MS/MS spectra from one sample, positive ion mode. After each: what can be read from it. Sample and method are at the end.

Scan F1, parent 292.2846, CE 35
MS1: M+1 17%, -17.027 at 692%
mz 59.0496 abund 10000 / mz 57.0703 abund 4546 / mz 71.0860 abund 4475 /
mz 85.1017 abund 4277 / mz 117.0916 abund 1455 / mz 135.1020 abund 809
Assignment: Ion C16H38NO3+, likely [M+NH4]+ of C16H34O3; structure open. Confidence 0.95. Eluted at 0.0 min.
Assigned peaks: m/z 57.0703 C4H9+; m/z 59.0496 C3H7O+; m/z 71.0860 C5H11+; m/z 85.1017 C6H13+; m/z 117.0916 C6H13O2+; m/z 135.1020 C6H15O3+

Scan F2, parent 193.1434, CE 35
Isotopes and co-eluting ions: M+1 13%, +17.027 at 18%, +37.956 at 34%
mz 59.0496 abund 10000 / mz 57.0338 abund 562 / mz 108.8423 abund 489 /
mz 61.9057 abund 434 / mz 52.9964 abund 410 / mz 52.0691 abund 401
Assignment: Ion formula C9H21O4+; adduct and structure open. Confidence 0.95. Eluted at 0.1 min.
Assigned peaks: m/z 57.0338 C3H5O+; m/z 59.0496 C3H7O+
Structure candidates for C9H20O4 [M+H]+, most likely first: 2-[2-(2-hydroxypropoxy)propoxy]propan-1-ol, CC(O)COC(C)COC(C)CO 26%; CC(CO)OCCCOCCCO (in silico) 4%; 2-[2-(1-hydroxypropan-2-yloxy)propoxy]propan-1-ol, CC(CO)OCC(C)OC(C)CO 3%; other 67%

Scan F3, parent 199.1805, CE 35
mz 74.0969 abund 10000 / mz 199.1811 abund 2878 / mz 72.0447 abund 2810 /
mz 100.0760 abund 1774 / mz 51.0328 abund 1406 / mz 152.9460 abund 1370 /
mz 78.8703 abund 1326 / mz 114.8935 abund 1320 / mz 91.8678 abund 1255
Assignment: Ion C11H23N2O+, likely [M+H]+ of C11H22N2O; structure open. Likely class: Organic carbonic acids and derivatives. Confidence 0.90. Eluted at 0.5 min.
Assigned peaks: m/z 72.0447 C3H6NO+; m/z 74.0969 C4H12N+; m/z 100.0760 C5H10NO+ (loss of C6H13N); m/z 199.1811 C11H23N2O+ (precursor)
Structure candidates for C11H22N2O [M+H]+, most likely first: 3-cyclohexyl-1,1-diethylurea, CCN(CC)C(=O)NC1CCCCC1 20%; other 80%

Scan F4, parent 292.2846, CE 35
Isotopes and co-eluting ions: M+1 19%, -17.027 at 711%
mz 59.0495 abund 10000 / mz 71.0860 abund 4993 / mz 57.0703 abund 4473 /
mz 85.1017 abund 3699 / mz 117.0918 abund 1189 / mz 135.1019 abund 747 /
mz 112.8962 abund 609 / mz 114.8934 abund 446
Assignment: Ion C16H38NO3+, likely [M+NH4]+ of C16H34O3; structure open. Confidence 0.95. Eluted at 0.6 min.
Assigned peaks: m/z 57.0703 C4H9+; m/z 59.0495 C3H7O+; m/z 71.0860 C5H11+; m/z 85.1017 C6H13+; m/z 117.0918 C6H13O2+; m/z 135.1019 C6H15O3+

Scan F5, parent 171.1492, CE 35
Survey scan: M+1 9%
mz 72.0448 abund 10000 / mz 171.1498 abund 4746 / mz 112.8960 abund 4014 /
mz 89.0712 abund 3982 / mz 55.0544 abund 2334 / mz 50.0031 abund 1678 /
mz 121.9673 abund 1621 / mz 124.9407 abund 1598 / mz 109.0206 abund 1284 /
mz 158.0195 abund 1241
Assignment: Ion C9H19N2O+, likely [M+H]+ of C9H18N2O; structure open. Confidence 0.92. Eluted at 0.7 min.
Assigned peaks: m/z 50.0031 C3N+; m/z 55.0544 C4H7+; m/z 72.0448 C3H6NO+ (loss of C6H13N); m/z 89.0712 C3H9N2O+ (loss of C6H10); m/z 171.1498 C9H19N2O+ (precursor)
Structure candidates for C9H18N2O [M+H]+, most likely first: 3-Cyclohexyl-1,1-dimethylurea, CN(C)C(=O)NC1CCCCC1 19%; other 81%

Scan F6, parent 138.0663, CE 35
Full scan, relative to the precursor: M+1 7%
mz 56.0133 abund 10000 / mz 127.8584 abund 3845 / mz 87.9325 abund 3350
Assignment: Ion formula C6H8N3O+; adduct and structure open. Confidence 0.97. Eluted at 0.8 min.
Assigned peaks: m/z 56.0133 C2H2NO+ (loss of C4H6N2)

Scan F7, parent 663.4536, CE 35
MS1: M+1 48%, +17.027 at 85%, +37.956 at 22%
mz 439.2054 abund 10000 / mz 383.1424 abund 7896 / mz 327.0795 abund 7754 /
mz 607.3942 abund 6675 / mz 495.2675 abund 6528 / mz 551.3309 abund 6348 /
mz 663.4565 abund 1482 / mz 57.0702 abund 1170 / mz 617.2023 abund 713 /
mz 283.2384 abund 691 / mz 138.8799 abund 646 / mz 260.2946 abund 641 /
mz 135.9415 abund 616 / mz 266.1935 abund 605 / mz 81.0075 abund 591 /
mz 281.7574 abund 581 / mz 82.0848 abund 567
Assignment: Ion formula C42H64O4P+; adduct and structure open. Likely class: Organic phosphoric acids and derivatives. Confidence 1.00. Eluted at 0.9 min.
Assigned peaks: m/z 57.0702 C4H9+; m/z 327.0795 C18H16O4P+; m/z 383.1424 C22H24O4P+; m/z 439.2054 C26H32O4P+; m/z 495.2675 C30H40O4P+; m/z 551.3309 C34H48O4P+; m/z 607.3942 C38H56O4P+ (loss of C4H8); m/z 663.4565 C42H64O4P+ (precursor)

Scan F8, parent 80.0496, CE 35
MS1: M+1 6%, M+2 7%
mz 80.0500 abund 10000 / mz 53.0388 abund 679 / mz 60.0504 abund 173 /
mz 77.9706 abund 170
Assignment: Ion formula C5H6N+; adduct and structure open. Confidence 1.00. Eluted at 0.9 min.
Assigned peaks: m/z 53.0388 C4H5+ (loss of HCN); m/z 80.0500 C5H6N+ (precursor)

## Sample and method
Sample origin: Vibrio cholerae
MS platform: Thermo Fusion Orbitrap
Run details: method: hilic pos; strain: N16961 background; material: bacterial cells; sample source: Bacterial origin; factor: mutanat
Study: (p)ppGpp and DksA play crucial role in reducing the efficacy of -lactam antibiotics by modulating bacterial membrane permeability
